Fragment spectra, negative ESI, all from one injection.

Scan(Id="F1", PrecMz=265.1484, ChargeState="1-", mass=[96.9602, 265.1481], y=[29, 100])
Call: Ion C12H25O4S-, likely [M-H]- of C12H26O4S; structure open. Confidence 0.92.
Peak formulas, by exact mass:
  96.9602 HO4S-
  265.1481 C12H25O4S- (precursor)
Structure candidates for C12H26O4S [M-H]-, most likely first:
  Dodecyl sulfate, CCCCCCCCCCCCOS(=O)(=O)O: 27%
  dodecan-6-yl hydrogen sulfate, CCCCCCC(CCCCC)OS(=O)(=O)O: 6%
  dodecan-5-yl hydrogen sulfate, CCCCCCCC(CCCC)OS(=O)(=O)O: 6%
  7-methylundecyl hydrogen sulfate, CCCCC(C)CCCCCCOS(=O)(=O)O: 5%
  2-methylundecyl hydrogen sulfate, CCCCCCCCCC(C)COS(=O)(=O)O: 5%
  something else: 51%

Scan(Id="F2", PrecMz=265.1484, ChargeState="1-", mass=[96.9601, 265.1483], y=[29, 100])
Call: Ion C12H25O4S-, likely [M-H]- of C12H26O4S; structure open. Likely class: Organic sulfuric acids and derivatives. Confidence 0.92.
Peak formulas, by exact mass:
  96.9601 HO4S-
  265.1483 C12H25O4S- (precursor)
Structure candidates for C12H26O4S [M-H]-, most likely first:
  Dodecyl sulfate, CCCCCCCCCCCCOS(=O)(=O)O: 30%
  dodecan-5-yl hydrogen sulfate, CCCCCCCC(CCCC)OS(=O)(=O)O: 4%
  dodecan-4-yl hydrogen sulfate, CCCCCCCCC(CCC)OS(=O)(=O)O: 3%
  something else: 63%

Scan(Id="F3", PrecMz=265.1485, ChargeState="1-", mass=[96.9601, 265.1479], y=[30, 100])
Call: Ion C12H25O4S-, likely [M-H]- of C12H26O4S; structure open. Likely class: Organic sulfuric acids and derivatives. Confidence 0.96.
Peak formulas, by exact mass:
  96.9601 HO4S-
  265.1479 C12H25O4S- (precursor)
Structure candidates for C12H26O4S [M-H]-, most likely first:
  Dodecyl sulfate, CCCCCCCCCCCCOS(=O)(=O)O: 30%
  dodecan-5-yl hydrogen sulfate, CCCCCCCC(CCCC)OS(=O)(=O)O: 4%
  dodecan-4-yl hydrogen sulfate, CCCCCCCCC(CCC)OS(=O)(=O)O: 3%
  something else: 63%

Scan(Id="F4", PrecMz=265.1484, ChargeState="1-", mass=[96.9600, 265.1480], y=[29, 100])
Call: Ion C12H25O4S-, likely [M-H]- of C12H26O4S; structure open. Confidence 0.96.
Peak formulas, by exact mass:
  96.9600 HO4S-
  265.1480 C12H25O4S- (precursor)
Structure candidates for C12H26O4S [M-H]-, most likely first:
  Dodecyl sulfate, CCCCCCCCCCCCOS(=O)(=O)O: 30%
  dodecan-5-yl hydrogen sulfate, CCCCCCCC(CCCC)OS(=O)(=O)O: 4%
  dodecan-4-yl hydrogen sulfate, CCCCCCCCC(CCC)OS(=O)(=O)O: 3%
  something else: 63%

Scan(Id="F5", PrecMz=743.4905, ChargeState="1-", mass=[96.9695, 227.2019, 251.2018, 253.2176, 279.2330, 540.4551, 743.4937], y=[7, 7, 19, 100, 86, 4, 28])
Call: Tentative composition C40H72O10P-.
Peak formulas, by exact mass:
  96.9695 H2O4P-
  227.2019 C14H27O2-
  251.2018 C16H27O2-
  253.2176 C16H29O2-
  279.2330 C18H31O2-
  743.4937 C40H72O10P- (precursor)

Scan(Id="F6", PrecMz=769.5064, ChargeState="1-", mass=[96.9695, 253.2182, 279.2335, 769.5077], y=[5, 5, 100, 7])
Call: Lipid: PG 18:2_18:2 (C42H75O10P, [M-H]-). Double-bond positions are not determined.
Peak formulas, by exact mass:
  96.9695 H2O4P-
  253.2182 C16H29O2-
  279.2335 C18H31O2-
  769.5077 C42H74O10P- (precursor)

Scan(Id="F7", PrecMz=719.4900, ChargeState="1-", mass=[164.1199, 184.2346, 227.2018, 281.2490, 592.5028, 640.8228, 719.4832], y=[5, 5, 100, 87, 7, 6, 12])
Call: Tentative composition C38H72O10P-.
Peak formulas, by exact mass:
  227.2018 C14H27O2-
  281.2490 C18H33O2-
  719.4832 C38H72O10P- (precursor)

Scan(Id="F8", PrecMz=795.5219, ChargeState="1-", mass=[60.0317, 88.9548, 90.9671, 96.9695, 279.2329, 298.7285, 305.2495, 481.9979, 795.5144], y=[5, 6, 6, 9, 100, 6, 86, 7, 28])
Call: Ion C44H76O10P-, likely [M-H]- of C44H77O10P; structure open. Likely class: Glycerophospholipids. Confidence 0.94.
Peak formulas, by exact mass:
  96.9695 H2O4P-
  279.2329 C18H31O2-
  305.2495 C20H33O2-
  795.5144 C44H76O10P- (precursor)

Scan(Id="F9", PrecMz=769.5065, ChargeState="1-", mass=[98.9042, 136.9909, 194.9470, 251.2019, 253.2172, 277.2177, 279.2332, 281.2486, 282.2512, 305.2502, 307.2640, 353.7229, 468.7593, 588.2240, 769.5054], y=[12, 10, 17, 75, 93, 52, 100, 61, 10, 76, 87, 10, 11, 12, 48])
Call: Ion C42H74O10P-, likely [M-H]- of C42H75O10P; structure open. Confidence 0.96.
Peak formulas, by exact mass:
  251.2019 C16H27O2-
  253.2172 C16H29O2-
  277.2177 C18H29O2-
  279.2332 C18H31O2-
  281.2486 C18H33O2-
  307.2640 C20H35O2-
  769.5054 C42H74O10P- (precursor)

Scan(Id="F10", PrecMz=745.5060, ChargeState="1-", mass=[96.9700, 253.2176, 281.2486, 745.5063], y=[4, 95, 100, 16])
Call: Ion C40H74O10P-, likely [M-H]- of C40H75O10P; structure open. Confidence 1.00.
Peak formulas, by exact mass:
  96.9700 H2O4P-
  253.2176 C16H29O2-
  281.2486 C18H33O2-
  745.5063 C40H74O10P- (precursor)

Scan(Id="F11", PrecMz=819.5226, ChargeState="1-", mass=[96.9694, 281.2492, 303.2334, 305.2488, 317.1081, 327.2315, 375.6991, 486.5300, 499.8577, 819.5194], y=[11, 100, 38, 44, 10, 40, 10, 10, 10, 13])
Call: Ion C46H76O10P-, likely [M-H]- of C46H77O10P; structure open. Confidence 0.97.
Peak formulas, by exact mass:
  96.9694 H2O4P-
  281.2492 C18H33O2-
  303.2334 C20H31O2-
  305.2488 C20H33O2-
  327.2315 C15H36O5P-
  819.5194 C46H76O10P- (precursor)

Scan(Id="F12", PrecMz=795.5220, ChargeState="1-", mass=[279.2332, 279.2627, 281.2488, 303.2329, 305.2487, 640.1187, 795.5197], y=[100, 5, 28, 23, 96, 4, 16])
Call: Ion C44H76O10P-, likely [M-H]- of C44H77O10P; structure open. Confidence 0.99.
Peak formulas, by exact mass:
  279.2332 C18H31O2-
  281.2488 C18H33O2-
  303.2329 C20H31O2-
  305.2487 C20H33O2-
  795.5197 C44H76O10P- (precursor)

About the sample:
Organism or sample type: Homo sapiens
Acquired on: Thermo Q Exactive Orbitrap
Study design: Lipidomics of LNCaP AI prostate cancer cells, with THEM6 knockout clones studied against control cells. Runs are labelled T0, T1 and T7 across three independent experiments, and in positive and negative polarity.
Strain: LNCaP AI
Method: negative polarity, reversed-phase C18
Extract: butanol-methanol (1:1)
Material: LNCaP AI cells
Sample: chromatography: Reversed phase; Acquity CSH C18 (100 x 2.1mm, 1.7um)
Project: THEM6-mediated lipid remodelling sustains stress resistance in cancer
